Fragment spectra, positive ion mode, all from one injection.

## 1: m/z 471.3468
81.0704 100 C6H9+
121.1015 88
95.0860 82 C7H11+
107.0859 68 C8H11+
159.1168 59
147.1168 57
133.1013 56
145.1011 53
109.1016 53 C8H13+
119.0857 53 C9H11+
Assignment: C30H46O4, [M+H]+: Enoxolone or an isomer (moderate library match). CC1(C(=O)O)CCC2(C)CCC3(C)C(=C2C1)CC(=O)C1C2(C)CCC(O)C(C)(C)C2CCC13C The isomer CC1(C(=O)O)CCC2(C)CCC3(C)C(=CC(=O)C4C5(C)CCC(O)C(C)(C)C5CCC43C)C2C1 fits about as well. Retention time: 273 s.

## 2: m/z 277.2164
93.0704 100 C7H9+
107.0859 77 C8H11+
95.0860 71 C7H11+
81.0704 69 C6H9+
135.1171 68
121.1015 67
79.0548 50 C6H7+
64.0039 48
67.0549 44 C5H7+
277.2162 42 C18H29O2+ precursor
Assignment: Lipid FA 18:3;O (C18H30O3, [M+H-H2O]+), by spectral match. Only the carbons, unsaturation and extra oxygens of the chain are known. Retention time: 275 s.

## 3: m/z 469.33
135.0806 100 C9H11O+
159.1169 100
107.0859 84 C8H11+
95.0860 83 C7H11+
133.1012 78
173.1324 75
109.1014 70 C8H13+
81.0704 70 C6H9+
121.1014 68
119.0857 65 C9H11+
Assignment: [M+H]+ of C30H44O4; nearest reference C1C(=O)C2C3(C)CCC(=O)C(C)(C)C3CCC2(C)C2(C)CCC3(C)CCC(C)(C(=O)O)CC3=C12, or a close isomer. Retention time: 276 s.

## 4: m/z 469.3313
95.0860 100 C7H11+
159.1168 84
109.1014 77 C8H13+
133.1012 76
107.0859 65 C8H11+
121.1013 65
217.1588 58 C15H21O+
119.0856 56 C9H11+
145.1012 53
81.0704 52 C6H9+
Assignment: C30H44O4, [M+H]+: CC1(C(=O)O)CCC2(C)CCC3(C)C(=C2C1)CC(=O)C1C2(C)CCC(=O)C(C)(C)C2CCC13C or an isomer (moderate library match). Retention time: 278 s.

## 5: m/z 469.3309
159.1168 100
95.0859 85 C7H11+
107.0858 78 C8H11+
145.1012 69
121.1013 68
119.0858 67 C9H11+
133.1012 65
147.1170 63
217.1588 63 C15H21O+
173.1324 60
Assignment: [M+H]+ of C30H44O4; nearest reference CC1(C(=O)O)CCC2(C)CCC3(C)C(=C2C1)CC(=O)C1C2(C)CCC(=O)C(C)(C)C2CCC13C, or a close isomer. Retention time: 279 s.

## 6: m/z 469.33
121.1012 100
107.0858 79 C8H11+
147.1169 75
95.0859 74 C7H11+
133.1014 70
81.0704 70 C6H9+
109.1014 69 C8H13+
159.1167 68
145.1011 66
135.1169 63
Assignment: C30H44O4, [M+H]+: CC1(C(=O)O)CCC2(C)CCC3(C)C(=C2C1)CC(=O)C1C2(C)CCC(=O)C(C)(C)C2CCC13C or an isomer (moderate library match). Retention time: 282 s.

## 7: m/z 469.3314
159.1169 100
133.1013 84
121.1014 84
173.1325 82
95.0860 79 C7H11+
107.0859 78 C8H11+
187.1480 71
135.1170 71
147.1170 71
161.1326 69
Assignment: [M+H]+ of C30H44O4; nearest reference CC1(C(=O)O)CCC2(C)CCC3(C)C(=C2C1)CC(=O)C1C2(C)CCC(=O)C(C)(C)C2CCC13C, or a close isomer. Retention time: 285 s.

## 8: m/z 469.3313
159.1168 100
95.0858 83 C7H11+
173.1325 82
109.1015 81 C8H13+
145.1011 78
121.1013 73
187.1478 72
161.1325 72
107.0858 68 C8H11+
147.1167 65
Assignment: [M+H]+ of C30H44O4; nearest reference CC1(C(=O)O)CCC2(C)CCC3(C)C(=C2C1)CC(=O)C1C2(C)CCC(=O)C(C)(C)C2CCC13C, or a close isomer. Retention time: 286 s.

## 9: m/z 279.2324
81.0704 100 C6H9+
95.0860 87 C7H11+
149.0235 71
67.0549 69 C5H7+
109.1015 39 C8H13+
71.0862 34 C5H11+
63.9881 27
85.1016 27 C6H13+
113.0965 24 C7H13O+
93.0704 22 C7H9+
Assignment: Lipid FA 18:2;O (C18H32O3, [M+H-H2O]+), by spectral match. The places of the oxygens and of any double bond are not determined. Compound class: fatty acid. Retention time: 292 s.

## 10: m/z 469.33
159.1169 100
95.0861 90 C7H11+
245.1539 88
107.0858 86 C8H11+
145.1014 82
147.1169 73
133.1014 72
121.1014 72
187.1480 68
173.1322 67
Assignment: [M+H]+ of C30H44O4; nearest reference CC1(C)C(=O)CCC2(C)C1CCC1(C)C2C(=O)CC2=C3CC(C)(C(=O)O)CCC3(C)CCC21C, or a close isomer. Retention time: 294 s.

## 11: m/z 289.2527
95.0860 100 C7H11+
123.1170 100
149.1325 92
109.1015 85 C8H13+
81.0704 80 C6H9+
107.0859 75 C8H11+
121.1014 71
135.1169 70
163.1482 55
175.1482 48
Assignment: Lipid FA 20:3 (C20H34O2, [M+H-H2O]+), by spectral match. Retention time: 294 s.

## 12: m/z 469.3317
109.1016 100 C8H13+
95.0861 85 C7H11+
199.1484 82 C15H19+
135.1171 81
121.1015 73
107.0859 72 C8H11+
227.1434 67
119.0859 67 C9H11+
147.1169 66
149.1328 64
Assignment: Level 3: C30H44O4 | [M+H]+ | CC1(C(=O)O)CCC2(C)CCC3(C)C(=C2C1)CC(=O)C1C2(C)CCC(=O)C(C)(C)C2CCC13C or isomer. Retention time: 302 s.

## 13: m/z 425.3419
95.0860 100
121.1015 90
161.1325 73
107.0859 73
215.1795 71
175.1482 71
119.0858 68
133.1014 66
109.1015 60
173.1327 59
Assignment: Unassigned. Retention time: 303 s.

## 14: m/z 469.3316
95.0860 100 C7H11+
81.0705 77 C6H9+
159.1170 72
121.1014 70
133.1013 69
119.0857 68 C9H11+
107.0859 62 C8H11+
147.1168 62
187.1483 60
173.1331 60
Assignment: Level 3: C30H44O4 | [M+H]+ | CC1(C(=O)O)CCC2(C)CCC3(C)C(=C2C1)CC(=O)C1C2(C)CCC(=O)C(C)(C)C2CCC13C or isomer. Retention time: 306 s.

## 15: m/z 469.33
159.1170 100
95.0859 96 C7H11+
133.1014 87
119.0859 87 C9H11+
107.0859 82 C8H11+
109.1015 78 C8H13+
121.1014 78
145.1014 66
187.1480 65
81.0704 65 C6H9+
Assignment: [M+H]+ of C30H44O4; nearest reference CC1(C(=O)O)CCC2(C)CCC3(C)C(=C2C1)CC(=O)C1C2(C)CCC(=O)C(C)(C)C2CCC13C, or a close isomer. Retention time: 309 s.

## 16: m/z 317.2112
149.0961 100 C10H13O+
317.2110 87 C20H29O3+ precursor
107.0494 14 C7H7O+
163.1118 8 C11H15O+
147.0804 6 C10H11O+
150.0994 6
271.2056 5 C19H27O+ (loss of CH2O2)
135.1171 5
109.1014 4 C8H13+
64.0783 4
Assignment: [M+H]+ of C20H28O3; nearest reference CC(C)C1=CC2=CCC3C(C)(C(=O)O)CCCC3(C)C2CC1=O, or a close isomer. Retention time: 311 s.

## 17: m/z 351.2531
121.1013 100
81.0704 93 C6H9+
95.0859 85 C7H11+
67.0549 74 C5H7+
93.0703 71 C7H9+
135.1169 65
107.0858 52 C8H11+
83.0860 43 C6H11+
79.0547 42 C6H7+
69.0705 40 C5H9+
Assignment: Tentative: 10-Gingerol (C21H34O4, [M+H]+), CCCCCCCCCC(O)CC(=O)CCc1ccc(O)c(OC)c1, or a close isomer. Branching and double-bond position are not determined by this spectrum. Retention time: 313 s.

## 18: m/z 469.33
121.1015 100
95.0859 98 C7H11+
133.1013 91
159.1168 89
109.1014 86 C8H13+
119.0857 78 C9H11+
107.0858 78 C8H11+
64.0745 72
173.1326 69
147.1168 63
Assignment: Level 3: C30H44O4 | [M+H]+ | CC1(C(=O)O)CCC2(C)CCC3(C)C(=C2C1)CC(=O)C1C2(C)CCC(=O)C(C)(C)C2CCC13C or isomer. Retention time: 313 s.

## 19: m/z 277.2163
93.0703 100 C7H9+
107.0858 70 C8H11+
121.1013 69
135.1168 62
79.0547 57 C6H7+
81.0704 37 C6H9+
95.0859 37 C7H11+
149.1324 26
67.0549 25 C5H7+
69.0705 20 C5H9+
Assignment: [M+H-H2O]+ of FA 18:3;O, C18H30O3; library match, given at the level the spectrum supports. Retention time: 316 s.

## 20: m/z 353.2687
81.0704 100 C6H9+
95.0859 92 C7H11+
67.0549 72 C5H7+
93.0703 66 C7H9+
107.0859 62 C8H11+
121.1013 59
135.1169 48
109.1014 44 C8H13+
79.0548 38 C6H7+
149.1324 35
Assignment: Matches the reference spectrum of MG 18:3: C21H36O4, ion [M+H]+. Double-bond position and branching are not determined. (monoacylglycerol). Retention time: 322 s.

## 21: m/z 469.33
121.1014 100
93.0704 36 C7H9+
133.1014 32
173.1325 28
95.0860 27 C7H11+
159.1170 24
107.0859 22 C8H11+
81.0704 21 C6H9+
147.1170 21
109.1016 20 C8H13+
Assignment: [M+H]+ of C30H44O4; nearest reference CC1(C(=O)O)CCC2(C)CCC3(C)C(=C2C1)CC(=O)C1C2(C)CCC(=O)C(C)(C)C2CCC13C, or a close isomer. Retention time: 325 s.

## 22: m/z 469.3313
121.1013 100
133.1012 38
95.0859 37 C7H11+
93.0703 36 C7H9+
107.0858 31 C8H11+
81.0704 30 C6H9+
109.1014 30 C8H13+
159.1168 29
173.1324 29
147.1168 23
Assignment: [M+H]+ of C30H44O4; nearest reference CC1(C(=O)O)CCC2(C)CCC3(C)C(=C2C1)CC(=O)C1C2(C)CCC(=O)C(C)(C)C2CCC13C, or a close isomer. Retention time: 326 s.

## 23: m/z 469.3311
121.1015 100
133.1013 81
159.1168 80
107.0858 67 C8H11+
95.0861 66 C7H11+
173.1327 65
147.1168 61
145.1014 57
64.0830 56
81.0705 55 C6H9+
Assignment: [M+H]+ of C30H44O4; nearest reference CC1(C(=O)O)CCC2(C)CCC3(C)C(=C2C1)CC(=O)C1C2(C)CCC(=O)C(C)(C)C2CCC13C, or a close isomer. Retention time: 329 s.

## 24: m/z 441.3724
121.1014 100
95.0860 88 C7H11+
109.1015 78 C8H13+
189.1638 76 C14H21+
133.1013 75
135.1168 73
107.0859 71 C8H11+
201.1637 67
161.1326 64
147.1168 59
Assignment: [M+H]+ of 22-Hydoxy-2-hopen-1-one (C30H48O2); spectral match. C1CC2(C)C(CCC3C4(C)CCC(C(C)(C)O)C4CCC32C)C2(C)C(=O)C=CC(C)(C)C12 Alternative with the same formula: Soyaspongenol C (CC1(C)C=CC2(C)CCC3(C)C(=CCC4C5(C)CCC(O)C(C)(CO)C5CCC43C)C2C1). Retention time: 329 s.

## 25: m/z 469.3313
109.1015 100 C8H13+
121.1014 96
95.0859 95 C7H11+
133.1012 88
159.1168 74
107.0858 73 C8H11+
173.1326 64
81.0704 64 C6H9+
135.1170 58
147.1170 58
Assignment: C30H44O4, [M+H]+: CC1(C(=O)O)CCC2(C)CCC3(C)C(=C2C1)CC(=O)C1C2(C)CCC(=O)C(C)(C)C2CCC13C or an isomer (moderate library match). Retention time: 330 s.

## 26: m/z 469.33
121.1012 100
95.0859 91 C7H11+
133.1012 90
81.0704 83 C6H9+
109.1015 80 C8H13+
107.0859 76 C8H11+
145.1012 68
135.1167 65
147.1167 65
187.1480 63
Assignment: Level 3: C30H44O4 | [M+H]+ | CC1(C(=O)O)CCC2(C)CCC3(C)C(=C2C1)CC(=O)C1C2(C)CCC(=O)C(C)(C)C2CCC13C or isomer. Retention time: 332 s.

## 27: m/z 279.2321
81.0704 100 C6H9+
95.0860 93 C7H11+
67.0549 85 C5H7+
109.1015 34 C8H13+
123.1171 18
149.0234 16
93.0703 12 C7H9+
107.0860 12 C8H11+
69.0705 12 C5H9+
121.1015 12
Assignment: [M+H-H2O]+ of FA 18:2;O, C18H32O3; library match, given at the level the spectrum supports. Retention time: 334 s.

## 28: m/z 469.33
121.1014 100
107.0858 91 C8H11+
119.0858 90 C9H11+
133.1014 89
95.0859 89 C7H11+
81.0706 86 C6H9+
109.1015 83 C8H13+
145.1012 72
149.0962 69 C10H13O+
159.1168 67
Assignment: [M+H]+ of C30H44O4; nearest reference CC1(C(=O)O)CCC2(C)CCC3(C)C(=C2C1)CC(=O)C1C2(C)CCC(=O)C(C)(C)C2CCC13C, or a close isomer. Retention time: 337 s.

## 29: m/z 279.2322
81.0705 100 C6H9+
95.0861 86 C7H11+
67.0550 77 C5H7+
109.1016 41 C8H13+
149.0235 22
123.1171 19
69.0706 13 C5H9+
93.0704 12 C7H9+
107.0860 10 C8H11+
121.1015 10
Assignment: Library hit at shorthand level: FA 18:2;O | C18H32O3 | [M+H-H2O]+. Class: fatty acid. Retention time: 338 s.

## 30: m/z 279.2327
81.0705 100 C6H9+
95.0860 91 C7H11+
67.0549 90 C5H7+
109.1016 33 C8H13+
123.1171 14
107.0859 10 C8H11+
69.0706 9 C5H9+
137.1327 9 C10H17+
135.1172 9
93.0705 9 C7H9+
Assignment: [M+H-H2O]+ of FA 18:2;O, C18H32O3; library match, given at the level the spectrum supports. Retention time: 341 s.

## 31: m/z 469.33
95.0861 100 C7H11+
81.0704 97 C6H9+
121.1015 95
133.1013 87
107.0858 79 C8H11+
109.1015 70 C8H13+
187.1487 65
119.0861 60 C9H11+
173.1326 60
147.1170 57
Assignment: C30H44O4, [M+H]+: CC1(C(=O)O)CCC2(C)CCC3(C)C(=C2C1)CC(=O)C1C2(C)CCC(=O)C(C)(C)C2CCC13C or an isomer (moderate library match). Retention time: 342 s.

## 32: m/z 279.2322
81.0704 100 C6H9+
95.0859 91 C7H11+
67.0549 80 C5H7+
109.1015 35 C8H13+
123.1170 15
93.0703 12 C7H9+
69.0705 12 C5H9+
64.0816 11
107.0859 10 C8H11+
135.1168 10
Assignment: [M+H-H2O]+ of FA 18:2;O, C18H32O3; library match, given at the level the spectrum supports. Only the carbons, unsaturation and extra oxygens of the chain are known. Retention time: 345 s.

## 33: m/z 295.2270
81.0704 100 C6H9+
111.0808 81
93.0703 70 C7H9+
95.0860 69 C7H11+
67.0549 64 C5H7+
83.0861 64 C6H11+
107.0859 53 C8H11+
69.0705 52 C5H9+
223.1119 46
71.0862 44 C5H11+
Assignment: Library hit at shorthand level: FA 18:3;O | C18H30O3 | [M+H]+. Retention time: 347 s.

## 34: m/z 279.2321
81.0704 100 C6H9+
95.0860 90 C7H11+
67.0549 82 C5H7+
109.1015 33 C8H13+
149.0234 17
123.1170 15
93.0703 12 C7H9+
107.0859 11 C8H11+
69.0705 10 C5H9+
121.1013 10
Assignment: [M+H-H2O]+ of FA 18:2;O, C18H32O3; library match, given at the level the spectrum supports. Retention time: 348 s.

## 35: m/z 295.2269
71.0862 100 C5H11+
93.0704 77 C7H9+
81.0705 75 C6H9+
67.0549 56 C5H7+
179.1432 54 C12H19O+
135.1168 54
79.0549 52 C6H7+
95.0860 51 C7H11+
64.0155 47
99.0809 46 C6H11O+
Assignment: Lipid FA 18:3;O (C18H30O3, [M+H]+), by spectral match. Compound class: fatty acid. Retention time: 350 s.

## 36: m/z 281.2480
69.0707 100 C5H9+
83.0862 76 C6H11+
95.0862 73 C7H11+
81.0706 72 C6H9+
97.1018 66 C7H13+
55.0552 47 C4H7+
109.1019 39 C8H13+
121.1018 38
67.0551 38 C5H7+
57.0708 31 C4H9+
Assignment: Lipid FA 18:2 (C18H32O2, [M+H]+), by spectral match. The chain is known only by its carbons and double bonds. Compound class: fatty acid. Retention time: 352 s.

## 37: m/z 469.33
95.0860 100 C7H11+
121.1015 80
81.0704 80 C6H9+
107.0860 77 C8H11+
109.1016 75 C8H13+
147.1170 58
163.1120 57 C11H15O+
159.1170 56
133.1012 56
119.0858 55 C9H11+
Assignment: Level 3: C30H44O4 | [M+H]+ | CC1(C(=O)O)CCC2(C)CCC3(C)C(=C2C1)CC(=O)C1C2(C)CCC(=O)C(C)(C)C2CCC13C or isomer. Retention time: 354 s.

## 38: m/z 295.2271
93.0704 100 C7H9+
81.0704 98 C6H9+
121.1015 95
67.0549 85 C5H7+
95.0860 83 C7H11+
69.0705 72 C5H9+
109.1015 69 C8H13+
107.0859 66 C8H11+
135.1169 54
79.0548 52 C6H7+
Assignment: [M+H]+ of FA 18:3;O, C18H30O3; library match, given at the level the spectrum supports. Compound class: fatty acid. Retention time: 354 s.

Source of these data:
Source: Euphorbiaceae
MS platform: Q-Exactive Plus
Preparation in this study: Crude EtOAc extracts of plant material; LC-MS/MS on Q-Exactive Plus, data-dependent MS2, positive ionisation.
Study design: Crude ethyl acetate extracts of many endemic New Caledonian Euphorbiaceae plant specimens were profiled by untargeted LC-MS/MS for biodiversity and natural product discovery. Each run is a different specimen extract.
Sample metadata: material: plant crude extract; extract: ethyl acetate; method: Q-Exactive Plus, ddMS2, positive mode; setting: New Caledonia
Study: New Caledonian Euphorbiaceae part2
Repository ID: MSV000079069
